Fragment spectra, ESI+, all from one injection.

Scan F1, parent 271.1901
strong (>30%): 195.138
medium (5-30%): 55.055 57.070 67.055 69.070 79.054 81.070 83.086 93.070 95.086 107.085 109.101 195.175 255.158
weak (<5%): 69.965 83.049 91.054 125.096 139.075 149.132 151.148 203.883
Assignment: The ion is C15H27O4+.
Peaks:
- 255.158 C14H23O4+ loss of CH4
- 195.175 C13H23O+ loss of C2H4O3
- 195.138 C12H19O2+ loss of C3H8O2
- 151.148 C11H19+
- 149.132 C11H17+
- 109.101 C8H13+
- 107.085 C8H11+
- 95.086 C7H11+
- 93.070 C7H9+
- 83.086 C6H11+
- 81.070 C6H9+
- 79.054 C6H7+
- 69.070 C5H9+
- 67.055 C5H7+
- 57.070 C4H9+
- 55.055 C4H7+

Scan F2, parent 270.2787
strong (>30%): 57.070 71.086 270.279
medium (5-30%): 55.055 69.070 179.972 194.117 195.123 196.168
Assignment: The ion is C17H36NO+.
Peaks:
- 270.279 C17H36NO+ (precursor)
- 71.086 C5H11+
- 69.070 C5H9+
- 57.070 C4H9+
- 55.055 C4H7+

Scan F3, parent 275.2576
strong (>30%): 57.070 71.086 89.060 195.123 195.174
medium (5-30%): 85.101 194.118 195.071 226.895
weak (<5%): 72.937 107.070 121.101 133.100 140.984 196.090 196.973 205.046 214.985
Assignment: Likely formula C16H34O3 ([M+H]+, ion C16H35O3+). Likely class: Organooxygen compounds.
Peaks:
- 195.174 C13H23O+ loss of C3H12O2
- 107.070 C4H11O3+
- 85.101 C6H13+
- 71.086 C5H11+
- 57.070 C4H9+
Structure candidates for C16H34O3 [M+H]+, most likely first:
- 2-(2-dodecoxyethoxy)ethanol, CCCCCCCCCCCCOCCOCCO: 0.43
- 1-(2-methoxyethoxymethoxy)dodecane, CCCCCCCCCCCCOCOCCOC: 0.05
- CCCCCCCCCCCCOCOCC(C)O (in silico): 0.04
- CCCCCCCCCCCCOCOCCCO (in silico): 0.04
- not listed: 0.44

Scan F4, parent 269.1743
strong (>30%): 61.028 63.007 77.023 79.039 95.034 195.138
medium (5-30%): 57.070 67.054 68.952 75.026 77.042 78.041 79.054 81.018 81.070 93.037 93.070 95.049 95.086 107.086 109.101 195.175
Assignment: The ion is C15H25O4+.
Peaks:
- 195.175 C13H23O+ loss of C2H2O3
- 195.138 C12H19O2+ loss of C3H6O2
- 109.101 C8H13+
- 107.086 C8H11+
- 95.086 C7H11+
- 95.049 C6H7O+
- 95.034 C2H7O4+
- 93.070 C7H9+
- 81.070 C6H9+
- 81.018 CH5O4+
- 79.054 C6H7+
- 79.039 C2H7O3+
- 77.023 C2H5O3+
- 67.054 C5H7+
- 63.007 CH3O3+
- 61.028 C2H5O2+
- 57.070 C4H9+

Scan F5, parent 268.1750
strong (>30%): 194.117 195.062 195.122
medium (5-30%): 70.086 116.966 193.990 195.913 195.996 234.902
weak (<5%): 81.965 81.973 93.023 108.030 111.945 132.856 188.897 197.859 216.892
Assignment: Unassigned.

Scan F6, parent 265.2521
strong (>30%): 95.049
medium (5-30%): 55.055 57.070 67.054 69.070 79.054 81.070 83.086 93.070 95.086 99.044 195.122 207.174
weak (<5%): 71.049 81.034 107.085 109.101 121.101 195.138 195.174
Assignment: The ion is C18H33O+.
Peaks:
- 207.174 C14H23O+ loss of C4H10
- 121.101 C9H13+
- 95.086 C7H11+
- 95.049 C6H7O+
- 93.070 C7H9+
- 83.086 C6H11+
- 81.070 C6H9+
- 81.034 C5H5O+
- 79.054 C6H7+
- 69.070 C5H9+
- 67.054 C5H7+
- 57.070 C4H9+
- 55.055 C4H7+
Structure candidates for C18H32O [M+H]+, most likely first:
- C#CC(O)C=CCCCCCCCCCCCCC (in silico): 0.10
- not listed: 0.90

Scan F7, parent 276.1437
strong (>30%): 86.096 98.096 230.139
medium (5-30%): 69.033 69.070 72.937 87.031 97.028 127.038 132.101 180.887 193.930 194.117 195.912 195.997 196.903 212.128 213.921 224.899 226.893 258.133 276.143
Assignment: The ion is C12H22NO6+. Likely class: Carboxylic acids and derivatives.
Peaks:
- 276.143 C12H22NO6+ (precursor)
- 258.133 C12H20NO5+ loss of H2O
- 230.139 C11H20NO4+ loss of CH2O2
- 212.128 C11H18NO3+ loss of CH2O2 + H2O
- 194.117 C11H16NO2+ loss of CH6O4
- 132.101 C6H14NO2+
- 127.038 C6H7O3+
- 98.096 C6H12N+
- 97.028 C5H5O2+
- 86.096 C5H12N+
- 69.070 C5H9+
- 69.033 C4H5O+

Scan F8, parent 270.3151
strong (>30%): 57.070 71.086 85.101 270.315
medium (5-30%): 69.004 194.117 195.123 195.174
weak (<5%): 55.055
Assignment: The ion is C18H40N+. Likely class: Organonitrogen compounds.
Peaks:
- 270.315 C18H40N+ (precursor)
- 85.101 C6H13+
- 71.086 C5H11+
- 57.070 C4H9+

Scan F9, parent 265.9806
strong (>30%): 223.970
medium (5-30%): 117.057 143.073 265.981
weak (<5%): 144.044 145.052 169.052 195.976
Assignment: Likely formula C11H8BrNO2 ([M+H]+, ion C11H9BrNO2+).
Peaks:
- 265.981 C11H9BrNO2+ (precursor)
- 223.970 C9H7BrNO+ loss of C2H2O
- 195.976 C8H7BrN+ loss of C3H2O2
- 143.073 C10H9N+•
- 117.057 C8H7N+•

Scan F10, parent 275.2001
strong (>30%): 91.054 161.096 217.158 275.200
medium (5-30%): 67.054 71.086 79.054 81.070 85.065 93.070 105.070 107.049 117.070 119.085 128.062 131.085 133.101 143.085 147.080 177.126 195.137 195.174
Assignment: The ion is C18H27O2+.
Peaks:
- 275.200 C18H27O2+ (precursor)
- 217.158 C15H21O+ loss of C3H6O
- 195.174 C13H23O+ loss of C5H4O
- 195.137 C12H19O2+ loss of C6H8
- 177.126 C12H17O+ loss of C6H10O
- 161.096 C11H13O+
- 147.080 C10H11O+
- 143.085 C11H11+
- 133.101 C10H13+
- 131.085 C10H11+
- 128.062 C10H8+•
- 119.085 C9H11+
- 117.070 C9H9+
- 107.049 C7H7O+
- 105.070 C8H9+
- 93.070 C7H9+
- 91.054 C7H7+
- 85.065 C5H9O+
- 81.070 C6H9+
- 79.054 C6H7+
- 71.086 C5H11+
- 67.054 C5H7+

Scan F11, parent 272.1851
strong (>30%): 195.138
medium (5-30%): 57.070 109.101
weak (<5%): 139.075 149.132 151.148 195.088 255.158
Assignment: The ion is C14H26NO4+.
Peaks:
- 255.158 C14H23O4+ loss of NH3
- 195.138 C12H19O2+ loss of C2H7NO2
- 109.101 C8H13+
- 57.070 C4H9+

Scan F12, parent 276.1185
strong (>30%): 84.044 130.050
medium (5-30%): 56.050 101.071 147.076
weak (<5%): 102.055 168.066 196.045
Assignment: Level 2: gamma-Glutamylglutamine | C10H17N3O6 | [M+H]+ | NC(=O)CCC(NC(=O)CCC(N)C(=O)O)C(=O)O. Class: Organic acids and derivatives > Carboxylic acids and derivatives. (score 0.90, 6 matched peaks).
Peaks:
- 168.066 C8H10NO3+
- 147.076 C5H11N2O3+
- 130.050 C5H8NO3+
- 101.071 C4H9N2O+
- 84.044 C4H6NO+

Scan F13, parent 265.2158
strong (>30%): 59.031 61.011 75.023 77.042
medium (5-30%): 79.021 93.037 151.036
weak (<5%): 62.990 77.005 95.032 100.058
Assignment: No confident match or formula.

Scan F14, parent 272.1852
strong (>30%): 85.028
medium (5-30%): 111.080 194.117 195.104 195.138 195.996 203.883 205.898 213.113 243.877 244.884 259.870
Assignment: The ion is C14H26NO4+. Likely class: Fatty Acyls.
Peaks:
- 213.113 C11H17O4+ loss of C3H9N
- 195.138 C12H19O2+ loss of C2H7NO2
- 194.117 C11H16NO2+ loss of C3H10O2
- 111.080 C7H11O+
- 85.028 C4H5O2+

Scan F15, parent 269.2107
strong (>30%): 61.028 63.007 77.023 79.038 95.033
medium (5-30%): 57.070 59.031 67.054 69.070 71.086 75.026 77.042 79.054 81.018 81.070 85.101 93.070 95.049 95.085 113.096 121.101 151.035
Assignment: The ion is C16H29O3+.
Peaks:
- 121.101 C9H13+
- 113.096 C7H13O+
- 95.085 C7H11+
- 95.049 C6H7O+
- 93.070 C7H9+
- 85.101 C6H13+
- 81.070 C6H9+
- 79.054 C6H7+
- 79.038 C2H7O3+
- 77.023 C2H5O3+
- 71.086 C5H11+
- 69.070 C5H9+
- 67.054 C5H7+
- 63.007 CH3O3+
- 61.028 C2H5O2+
- 57.070 C4H9+

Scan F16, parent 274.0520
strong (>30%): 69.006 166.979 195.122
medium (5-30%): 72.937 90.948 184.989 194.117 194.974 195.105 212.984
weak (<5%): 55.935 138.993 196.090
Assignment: Unknown.

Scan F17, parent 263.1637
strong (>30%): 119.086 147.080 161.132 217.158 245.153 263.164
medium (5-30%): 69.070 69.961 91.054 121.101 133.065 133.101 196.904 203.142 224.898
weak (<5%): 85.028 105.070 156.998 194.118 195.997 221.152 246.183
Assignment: The ion is C16H23O3+.
Peaks:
- 263.164 C16H23O3+ (precursor)
- 245.153 C16H21O2+ loss of H2O
- 217.158 C15H21O+ loss of CH2O2
- 203.142 C14H19O+ loss of C2H4O2
- 161.132 C12H17+
- 147.080 C10H11O+
- 133.101 C10H13+
- 133.065 C9H9O+
- 121.101 C9H13+
- 119.086 C9H11+
- 105.070 C8H9+
- 91.054 C7H7+
- 69.070 C5H9+

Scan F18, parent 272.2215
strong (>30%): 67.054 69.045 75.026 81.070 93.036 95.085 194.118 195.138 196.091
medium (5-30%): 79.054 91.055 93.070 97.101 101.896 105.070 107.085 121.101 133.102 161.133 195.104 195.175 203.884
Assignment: The ion is C15H30NO3+.
Peaks:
- 195.175 C13H23O+ loss of C2H7NO2
- 195.138 C12H19O2+ loss of C3H11NO
- 161.133 C12H17+
- 133.102 C10H13+
- 121.101 C9H13+
- 107.085 C8H11+
- 105.070 C8H9+
- 97.101 C7H13+
- 95.085 C7H11+
- 93.070 C7H9+
- 91.055 C7H7+
- 81.070 C6H9+
- 79.054 C6H7+
- 67.054 C5H7+

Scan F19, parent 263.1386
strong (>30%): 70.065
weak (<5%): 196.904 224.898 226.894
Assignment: Likely formula C14H18N2O3 ([M+H]+, ion C14H19N2O3+).
Peaks:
- 70.065 C4H8N+
Structure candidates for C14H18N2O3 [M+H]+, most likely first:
- Prolylyphenylalanine, O=C(O)C(Cc1ccccc1)NC(=O)C1CCCN1: 0.31
- not listed: 0.69

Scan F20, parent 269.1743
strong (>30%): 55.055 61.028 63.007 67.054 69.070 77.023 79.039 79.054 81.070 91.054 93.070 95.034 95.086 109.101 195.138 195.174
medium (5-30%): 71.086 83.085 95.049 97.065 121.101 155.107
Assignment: The ion is C15H25O4+.
Peaks:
- 195.174 C13H23O+ loss of C2H2O3
- 195.138 C12H19O2+ loss of C3H6O2
- 155.107 C9H15O2+
- 121.101 C9H13+
- 109.101 C8H13+
- 97.065 C6H9O+
- 95.086 C7H11+
- 95.049 C6H7O+
- 95.034 C2H7O4+
- 93.070 C7H9+
- 91.054 C7H7+
- 83.085 C6H11+
- 81.070 C6H9+
- 79.054 C6H7+
- 79.039 C2H7O3+
- 77.023 C2H5O3+
- 71.086 C5H11+
- 69.070 C5H9+
- 67.054 C5H7+
- 63.007 CH3O3+
- 61.028 C2H5O2+
- 55.055 C4H7+

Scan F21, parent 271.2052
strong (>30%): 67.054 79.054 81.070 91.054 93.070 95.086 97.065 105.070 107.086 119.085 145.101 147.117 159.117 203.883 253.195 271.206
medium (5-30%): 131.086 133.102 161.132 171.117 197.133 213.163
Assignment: The ion is C19H27O+. Likely class: Steroids and steroid derivatives.
Peaks:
- 271.206 C19H27O+ (precursor)
- 253.195 C19H25+ loss of H2O
- 213.163 C16H21+ loss of C3H6O
- 197.133 C15H17+ loss of C4H10O
- 171.117 C13H15+
- 161.132 C12H17+
- 159.117 C12H15+
- 147.117 C11H15+
- 145.101 C11H13+
- 133.102 C10H13+
- 131.086 C10H11+
- 119.085 C9H11+
- 107.086 C8H11+
- 105.070 C8H9+
- 97.065 C6H9O+
- 95.086 C7H11+
- 93.070 C7H9+
- 91.054 C7H7+
- 81.070 C6H9+
- 79.054 C6H7+
- 67.054 C5H7+
Structure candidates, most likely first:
- CC12CCC3C(C=CC4=CCCCC43C)C1CCC2=O as [M+H]+: 0.25
- Dehydroepiandrosterone, CC12CCC3C(CC=C4CC(O)CCC43C)C1CCC2=O as [M+H-H2O]+: 0.10
- CC12CCC3C(C(O)C=C4CCCCC43C)C1CCC2=O as [M+H-H2O]+: 0.04
- not listed: 0.61

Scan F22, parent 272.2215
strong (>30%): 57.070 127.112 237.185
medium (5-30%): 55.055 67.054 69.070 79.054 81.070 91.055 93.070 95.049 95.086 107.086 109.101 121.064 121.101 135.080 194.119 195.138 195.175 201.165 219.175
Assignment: The ion is C15H30NO3+.
Peaks:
- 237.185 C15H25O2+ loss of H2O + NH3
- 219.175 C15H23O+ loss of 2 H2O + NH3
- 201.165 C15H21+ loss of H9NO3
- 195.175 C13H23O+ loss of C2H7NO2
- 195.138 C12H19O2+ loss of C3H11NO
- 135.080 C9H11O+
- 127.112 C8H15O+
- 121.101 C9H13+
- 121.064 C8H9O+
- 109.101 C8H13+
- 107.086 C8H11+
- 95.086 C7H11+
- 95.049 C6H7O+
- 93.070 C7H9+
- 91.055 C7H7+
- 81.070 C6H9+
- 79.054 C6H7+
- 69.070 C5H9+
- 67.054 C5H7+
- 57.070 C4H9+
- 55.055 C4H7+

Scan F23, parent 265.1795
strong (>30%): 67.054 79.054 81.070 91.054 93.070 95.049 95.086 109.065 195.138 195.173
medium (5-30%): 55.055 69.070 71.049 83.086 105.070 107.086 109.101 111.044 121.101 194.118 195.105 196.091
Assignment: The ion is C16H25O3+.
Peaks:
- 195.173 C13H23O+ loss of C3H2O2
- 195.138 C12H19O2+ loss of C4H6O
- 121.101 C9H13+
- 111.044 C6H7O2+
- 109.101 C8H13+
- 109.065 C7H9O+
- 107.086 C8H11+
- 105.070 C8H9+
- 95.086 C7H11+
- 95.049 C6H7O+
- 93.070 C7H9+
- 91.054 C7H7+
- 83.086 C6H11+
- 81.070 C6H9+
- 79.054 C6H7+
- 71.049 C4H7O+
- 69.070 C5H9+
- 67.054 C5H7+
- 55.055 C4H7+

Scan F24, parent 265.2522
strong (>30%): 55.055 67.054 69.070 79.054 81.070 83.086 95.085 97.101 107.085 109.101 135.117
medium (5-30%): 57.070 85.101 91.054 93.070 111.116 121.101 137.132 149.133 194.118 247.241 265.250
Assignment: Lipid FA 18:1 (C18H34O2, [M+H-H2O]+), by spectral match. The chain is known only by its carbons and double bonds. Compound class: fatty acid. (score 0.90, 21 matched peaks).
Peaks:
- 265.250 C18H33O+ (precursor)
- 247.241 C18H31+ loss of H2O
- 149.133 C11H17+
- 137.132 C10H17+
- 135.117 C10H15+
- 121.101 C9H13+
- 111.116 C8H15+
- 109.101 C8H13+
- 107.085 C8H11+
- 97.101 C7H13+
- 95.085 C7H11+
- 93.070 C7H9+
- 91.054 C7H7+
- 85.101 C6H13+
- 83.086 C6H11+
- 81.070 C6H9+
- 79.054 C6H7+
- 69.070 C5H9+
- 67.054 C5H7+
- 57.070 C4H9+
- 55.055 C4H7+

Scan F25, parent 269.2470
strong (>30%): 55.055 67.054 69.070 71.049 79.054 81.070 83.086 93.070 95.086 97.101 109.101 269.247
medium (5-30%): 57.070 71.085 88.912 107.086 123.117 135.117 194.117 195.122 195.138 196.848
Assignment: The ion is C17H33O2+.
Peaks:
- 269.247 C17H33O2+ (precursor)
- 135.117 C10H15+
- 123.117 C9H15+
- 109.101 C8H13+
- 107.086 C8H11+
- 97.101 C7H13+
- 95.086 C7H11+
- 93.070 C7H9+
- 83.086 C6H11+
- 81.070 C6H9+
- 79.054 C6H7+
- 71.085 C5H11+
- 71.049 C4H7O+
- 69.070 C5H9+
- 67.054 C5H7+
- 57.070 C4H9+
- 55.055 C4H7+
